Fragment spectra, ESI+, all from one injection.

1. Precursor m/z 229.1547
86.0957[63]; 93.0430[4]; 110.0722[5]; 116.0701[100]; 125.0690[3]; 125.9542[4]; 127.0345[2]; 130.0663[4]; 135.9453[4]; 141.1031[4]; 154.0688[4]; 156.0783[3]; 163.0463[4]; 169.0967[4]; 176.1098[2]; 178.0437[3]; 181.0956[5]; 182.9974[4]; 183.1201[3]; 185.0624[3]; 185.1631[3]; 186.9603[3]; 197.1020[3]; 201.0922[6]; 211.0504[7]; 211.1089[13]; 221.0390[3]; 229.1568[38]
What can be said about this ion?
Likely formula C11H20N2O3 ([M+H]+, ion C11H21N2O3+). Likely class: Carboxylic acids and derivatives. Estimated probability 0.95. Observed at 0.8 min.
Assigned peaks: 86.0957: C5H12N+ | 116.0701: C5H10NO2+ | 181.0956: C9H13N2O2+ (loss of C2H8O)
Structure candidates for C11H20N2O3 [M+H]+, most likely first: H-Ile-Pro-OH, CCC(C)C(N)C(=O)N1CCCC1C(=O)O 0.18 | Leucylproline, CC(C)CC(N)C(=O)N1CCCC1C(=O)O 0.09 | none of these 0.73

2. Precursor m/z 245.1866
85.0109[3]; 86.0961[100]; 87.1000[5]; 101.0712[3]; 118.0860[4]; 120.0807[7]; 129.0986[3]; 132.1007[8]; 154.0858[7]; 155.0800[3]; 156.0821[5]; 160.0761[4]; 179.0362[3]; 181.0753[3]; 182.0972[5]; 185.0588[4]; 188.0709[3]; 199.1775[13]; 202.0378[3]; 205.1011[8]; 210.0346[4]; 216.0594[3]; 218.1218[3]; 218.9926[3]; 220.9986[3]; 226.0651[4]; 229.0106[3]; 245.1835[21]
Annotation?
Likely formula C12H24N2O3 ([M+H]+, ion C12H25N2O3+). Likely class: Carboxylic acids and derivatives. Estimated probability 0.95. Observed at 1.4 min.
Assigned peaks: 86.0961: C5H12N+ | 118.0860: C5H12NO2+ | 120.0807: C8H10N+ | 132.1007: C6H14NO2+ | 245.1835: precursor
Structure candidates for C12H24N2O3 [M+H]+, most likely first: Leucylleucine, CC(C)CC(N)C(=O)NC(CC(C)C)C(=O)O 0.14 | H-Leu-Ile-OH, CCC(C)C(NC(=O)C(N)CC(C)C)C(=O)O 0.10 | H-Ile-Leu-OH, CCC(C)C(N)C(=O)NC(CC(C)C)C(=O)O 0.07 | none of these 0.69

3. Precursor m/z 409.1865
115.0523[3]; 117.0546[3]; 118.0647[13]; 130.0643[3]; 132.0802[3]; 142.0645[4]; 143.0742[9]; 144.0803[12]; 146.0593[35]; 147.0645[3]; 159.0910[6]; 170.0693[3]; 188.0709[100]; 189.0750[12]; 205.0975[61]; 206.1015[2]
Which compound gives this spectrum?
Composition C22H25N4O4+; not identified further. Likely class: Indoles and derivatives. Estimated probability 0.99. Observed at 0.8 min.
Assigned peaks: 118.0647: C8H8N+ | 144.0803: C10H10N+ | 146.0593: C9H8NO+ | 159.0910: C10H11N2+ | 188.0709: C11H10NO2+ | 205.0975: C11H13N2O2+

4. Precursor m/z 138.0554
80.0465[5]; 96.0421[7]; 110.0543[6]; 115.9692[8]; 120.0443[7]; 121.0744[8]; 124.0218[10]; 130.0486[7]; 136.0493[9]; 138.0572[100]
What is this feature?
No confident match or formula. Observed at 1.1 min.

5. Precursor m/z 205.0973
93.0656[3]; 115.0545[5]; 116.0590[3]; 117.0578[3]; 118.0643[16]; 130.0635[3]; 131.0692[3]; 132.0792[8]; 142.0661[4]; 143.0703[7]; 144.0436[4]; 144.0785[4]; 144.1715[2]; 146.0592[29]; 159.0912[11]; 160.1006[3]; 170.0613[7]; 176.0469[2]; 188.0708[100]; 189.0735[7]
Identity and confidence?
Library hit: Tryptophan; C11H12N2O2; [M+H]+; NC(Cc1c[nH]c2ccccc12)C(=O)O. Ambiguous: O=C(O)CNCc1c[nH]c2ccccc12 fits too. (Organoheterocyclic compounds > Indoles and derivatives). Observed at 0.7 min.
Assigned peaks: 115.0545: C9H7+ (loss of C2H6N2O2) | 118.0643: C8H8N+ (loss of C3H5NO2) | 130.0635: C9H8N+ (loss of C2H5NO2) | 132.0792: C9H10N+ (loss of C2H3NO2) | 146.0592: C9H8NO+ (loss of C2H5NO) | 159.0912: C10H11N2+ (loss of CH2O2) | 188.0708: C11H10NO2+ (loss of NH3)

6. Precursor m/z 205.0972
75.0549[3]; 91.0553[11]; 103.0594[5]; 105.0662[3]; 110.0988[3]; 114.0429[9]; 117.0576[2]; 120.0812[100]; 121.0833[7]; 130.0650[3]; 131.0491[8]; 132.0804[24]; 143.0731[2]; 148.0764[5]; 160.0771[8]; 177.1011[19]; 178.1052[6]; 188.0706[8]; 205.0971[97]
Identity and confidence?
Composition C11H13N2O2+; not identified further. Likely class: Carboxylic acids and derivatives. Estimated probability 1.00. Observed at 1.3 min.
Assigned peaks: 120.0812: C8H10N+ (loss of C3H3NO2) | 131.0491: C9H7O+ (loss of C2H6N2O) | 132.0804: C9H10N+ (loss of C2H3NO2) | 148.0764: C9H10NO+ (loss of C2H3NO) | 177.1011: C10H13N2O+ (loss of CO) | 188.0706: C11H10NO2+ (loss of NH3) | 205.0971: precursor

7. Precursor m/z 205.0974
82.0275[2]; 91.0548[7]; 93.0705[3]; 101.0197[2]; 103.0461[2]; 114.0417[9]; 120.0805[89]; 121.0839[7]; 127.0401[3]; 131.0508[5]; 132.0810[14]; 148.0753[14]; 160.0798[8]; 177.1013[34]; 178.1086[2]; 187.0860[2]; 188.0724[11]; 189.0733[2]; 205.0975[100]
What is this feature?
Composition C11H13N2O2+; not identified further. Likely class: Carboxylic acids and derivatives. Estimated probability 1.00. Observed at 1.3 min.
Assigned peaks: 91.0548: C7H7+ | 120.0805: C8H10N+ (loss of C3H3NO2) | 132.0810: C9H10N+ (loss of C2H3NO2) | 148.0753: C9H10NO+ (loss of C2H3NO) | 177.1013: C10H13N2O+ (loss of CO) | 205.0975: precursor

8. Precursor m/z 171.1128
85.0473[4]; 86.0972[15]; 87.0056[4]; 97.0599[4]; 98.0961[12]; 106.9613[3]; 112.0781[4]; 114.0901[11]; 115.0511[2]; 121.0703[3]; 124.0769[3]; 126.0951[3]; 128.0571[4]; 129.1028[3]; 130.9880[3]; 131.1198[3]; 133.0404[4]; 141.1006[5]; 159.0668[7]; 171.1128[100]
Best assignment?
Likely formula C8H14N2O2 ([M+H]+, ion C8H15N2O2+). Estimated probability 0.91. Observed at 0.9 min.
Assigned peaks: 86.0972: C5H12N+ (loss of C3H3NO2) | 98.0961: C6H12N+ (loss of C2H3NO2) | 114.0901: C6H12NO+ (loss of C2H3NO) | 129.1028: C6H13N2O+ (loss of C2H2O) | 141.1006: C7H13N2O+ (loss of CH2O) | 171.1128: precursor

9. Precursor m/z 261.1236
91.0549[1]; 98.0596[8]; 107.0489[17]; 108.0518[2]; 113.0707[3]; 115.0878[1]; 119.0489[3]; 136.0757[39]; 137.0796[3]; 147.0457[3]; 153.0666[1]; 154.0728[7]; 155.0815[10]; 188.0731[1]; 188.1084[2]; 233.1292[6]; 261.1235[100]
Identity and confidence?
C14H16N2O3, [M+H]+: cyclo(tyrosyl-prolyl) or an isomer (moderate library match). O=C1C(Cc2ccc(O)cc2)N=C(O)C2CCCN12. (Organic acids and derivatives / Carboxylic acids and derivatives). Observed at 1.4 min.
Assigned peaks: 91.0549: C7H7+ | 98.0596: C5H8NO+ | 107.0489: C7H7O+ | 113.0707: C5H9N2O+ | 119.0489: C8H7O+ | 136.0757: C8H10NO+ | 153.0666: C7H9N2O2+ | 154.0728: C7H10N2O2+• | 155.0815: C7H11N2O2+ | 233.1292: C13H17N2O2+ (loss of CO) | 261.1235: precursor

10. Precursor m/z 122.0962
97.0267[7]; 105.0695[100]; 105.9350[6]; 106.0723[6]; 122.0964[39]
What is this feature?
Composition C8H12N+; not identified further. Estimated probability 1.00. Observed at 0.7 min.
Assigned peaks: 105.0695: C8H9+ (loss of NH3) | 122.0964: precursor

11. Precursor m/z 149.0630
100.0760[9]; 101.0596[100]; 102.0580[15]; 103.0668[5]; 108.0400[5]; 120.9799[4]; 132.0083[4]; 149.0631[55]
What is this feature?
Likely formula C6H12O2S ([M+H]+, ion C6H13O2S+). Estimated probability 0.96. Observed at 1.2 min.
Assigned peaks: 101.0596: C5H9O2+ (loss of CH4S) | 149.0631: precursor
Structure candidates for C6H12O2S [M+H]+, most likely first: 3-(Methylthio)propyl acetate, CSCCCOC(C)=O 0.18 | CCOC(=O)CCSC 0.05 | none of these 0.77

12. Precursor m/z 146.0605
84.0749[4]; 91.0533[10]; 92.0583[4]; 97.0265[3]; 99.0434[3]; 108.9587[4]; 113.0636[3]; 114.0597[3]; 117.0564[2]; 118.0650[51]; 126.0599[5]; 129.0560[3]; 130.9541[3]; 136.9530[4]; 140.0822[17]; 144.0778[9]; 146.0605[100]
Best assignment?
Composition C9H8NO+; not identified further. Estimated probability 0.98. Observed at 0.9 min.
Assigned peaks: 91.0533: C7H7+ (loss of C2HNO) | 118.0650: C8H8N+ (loss of CO) | 146.0605: precursor

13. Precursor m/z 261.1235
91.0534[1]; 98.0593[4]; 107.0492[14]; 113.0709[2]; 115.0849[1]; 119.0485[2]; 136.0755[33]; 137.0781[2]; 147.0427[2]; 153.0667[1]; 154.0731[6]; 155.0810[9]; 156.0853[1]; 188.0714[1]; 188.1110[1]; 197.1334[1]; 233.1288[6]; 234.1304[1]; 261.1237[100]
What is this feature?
C14H16N2O3, [M+H]+: cyclo(tyrosyl-prolyl) or an isomer (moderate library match). c1cc(CC2N=C(O)C3CCCN3C2=O)ccc1O. Class: Organic acids and derivatives / Carboxylic acids and derivatives. Observed at 1.4 min.
Assigned peaks: 91.0534: C7H7+ | 98.0593: C5H8NO+ | 107.0492: C7H7O+ | 113.0709: C5H9N2O+ | 119.0485: C8H7O+ | 136.0755: C8H10NO+ | 147.0427: C9H7O2+ | 154.0731: C7H10N2O2+• | 155.0810: C7H11N2O2+ | 233.1288: C13H17N2O2+ (loss of CO) | 261.1237: precursor

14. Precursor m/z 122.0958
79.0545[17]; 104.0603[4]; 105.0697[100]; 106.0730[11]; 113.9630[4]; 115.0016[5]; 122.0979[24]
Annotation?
Composition C8H12N+; not identified further. Likely class: Benzene and substituted derivatives. Estimated probability 1.00. Observed at 1.3 min.
Assigned peaks: 79.0545: C6H7+ (loss of C2H5N) | 105.0697: C8H9+ (loss of NH3)

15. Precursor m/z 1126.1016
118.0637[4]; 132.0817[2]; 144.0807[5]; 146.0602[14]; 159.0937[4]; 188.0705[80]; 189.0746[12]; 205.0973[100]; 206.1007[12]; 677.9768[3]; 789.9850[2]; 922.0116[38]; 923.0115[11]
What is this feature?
Unassigned. Observed at 0.9 min.

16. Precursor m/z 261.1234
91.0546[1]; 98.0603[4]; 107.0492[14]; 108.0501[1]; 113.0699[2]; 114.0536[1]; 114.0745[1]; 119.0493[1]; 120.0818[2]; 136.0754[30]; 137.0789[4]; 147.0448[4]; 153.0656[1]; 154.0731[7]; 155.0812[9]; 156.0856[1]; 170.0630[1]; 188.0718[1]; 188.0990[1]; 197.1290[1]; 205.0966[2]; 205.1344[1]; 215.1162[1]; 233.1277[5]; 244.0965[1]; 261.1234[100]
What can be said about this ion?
Formula C14H16N2O3, ion [M+H]+. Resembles cyclo(tyrosyl-prolyl) (O=C1C(Cc2ccc(O)cc2)N=C(O)C2CCCN12) but not peak for peak; possibly an isomer. Belongs to Organic acids and derivatives > Carboxylic acids and derivatives. Observed at 1.4 min.
Assigned peaks: 91.0546: C7H7+ | 98.0603: C5H8NO+ | 107.0492: C7H7O+ | 113.0699: C5H9N2O+ | 114.0536: C5H8NO2+ | 119.0493: C8H7O+ | 136.0754: C8H10NO+ | 147.0448: C9H7O2+ | 153.0656: C7H9N2O2+ | 154.0731: C7H10N2O2+• | 155.0812: C7H11N2O2+ | 233.1277: C13H17N2O2+ (loss of CO) | 261.1234: precursor

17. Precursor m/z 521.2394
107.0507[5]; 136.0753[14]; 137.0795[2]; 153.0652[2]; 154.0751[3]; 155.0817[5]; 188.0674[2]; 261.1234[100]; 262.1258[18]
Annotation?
Composition C28H33N4O6+; not identified further. Likely class: Carboxylic acids and derivatives. Estimated probability 1.00. Observed at 1.4 min.
Assigned peaks: 136.0753: C8H10NO+ | 155.0817: C7H11N2O2+ | 261.1234: C14H17N2O3+

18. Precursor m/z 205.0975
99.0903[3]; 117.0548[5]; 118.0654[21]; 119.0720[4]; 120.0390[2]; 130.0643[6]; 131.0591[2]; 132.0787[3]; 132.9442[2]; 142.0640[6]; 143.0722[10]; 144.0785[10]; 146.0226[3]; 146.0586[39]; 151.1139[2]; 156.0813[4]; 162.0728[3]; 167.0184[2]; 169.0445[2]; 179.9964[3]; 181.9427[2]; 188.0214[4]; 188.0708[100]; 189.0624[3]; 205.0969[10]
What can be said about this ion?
Formula C11H12N2O2, ion [M+H]+. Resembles Tryptophan (c12ccccc1[nH]cc2CC(N)C(=O)O) but not peak for peak; possibly an isomer. Ambiguous: O=C(O)CNCc1c[nH]c2ccccc12 fits too. Compound class: Organoheterocyclic compounds / Indoles and derivatives. Observed at 1.0 min.
Assigned peaks: 118.0654: C8H8N+ (loss of C3H5NO2) | 130.0643: C9H8N+ (loss of C2H5NO2) | 142.0640: C10H8N+ (loss of CH5NO2) | 146.0586: C9H8NO+ (loss of C2H5NO) | 188.0708: C11H10NO2+ (loss of NH3) | 205.0969: precursor

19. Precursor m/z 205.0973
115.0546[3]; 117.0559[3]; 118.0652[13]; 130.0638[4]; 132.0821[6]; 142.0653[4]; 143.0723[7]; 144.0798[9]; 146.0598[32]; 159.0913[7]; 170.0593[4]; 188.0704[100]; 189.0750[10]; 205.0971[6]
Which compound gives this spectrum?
C11H12N2O2, seen as [M+H]+. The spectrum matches Tryptophan, c1ccc2[nH]cc(CC(N)C(=O)O)c2c1 (MSI level 2). Alternative with the same formula: O=C(O)CNCc1c[nH]c2ccccc12. (Organoheterocyclic compounds / Indoles and derivatives). Observed at 0.8 min.
Assigned peaks: 115.0546: C9H7+ (loss of C2H6N2O2) | 118.0652: C8H8N+ (loss of C3H5NO2) | 130.0638: C9H8N+ (loss of C2H5NO2) | 142.0653: C10H8N+ (loss of CH5NO2) | 144.0798: C10H10N+ (loss of CH3NO2) | 146.0598: C9H8NO+ (loss of C2H5NO) | 159.0913: C10H11N2+ (loss of CH2O2) | 170.0593: C11H8NO+ (loss of H2O + NH3) | 188.0704: C11H10NO2+ (loss of NH3) | 205.0971: precursor

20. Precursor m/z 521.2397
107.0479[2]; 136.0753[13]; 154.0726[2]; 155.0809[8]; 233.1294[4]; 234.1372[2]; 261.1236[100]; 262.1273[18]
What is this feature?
Composition C28H33N4O6+; not identified further. Likely class: Carboxylic acids and derivatives. Estimated probability 1.00. Observed at 1.4 min.
Assigned peaks: 136.0753: C8H10NO+ | 155.0809: C7H11N2O2+ | 233.1294: C13H17N2O2+ | 261.1236: C14H17N2O3+

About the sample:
Species named by the depositors: Homo sapiens
Instrument: maXis
Extract: SPE, 100% methanol elution
Material: culture supernatant
Strain: Prevotella oralis HGA0225
Setting: anaerobic
Medium: reinforced clostridial medium
Method: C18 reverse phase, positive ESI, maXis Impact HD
Data set: HMP cultures full set
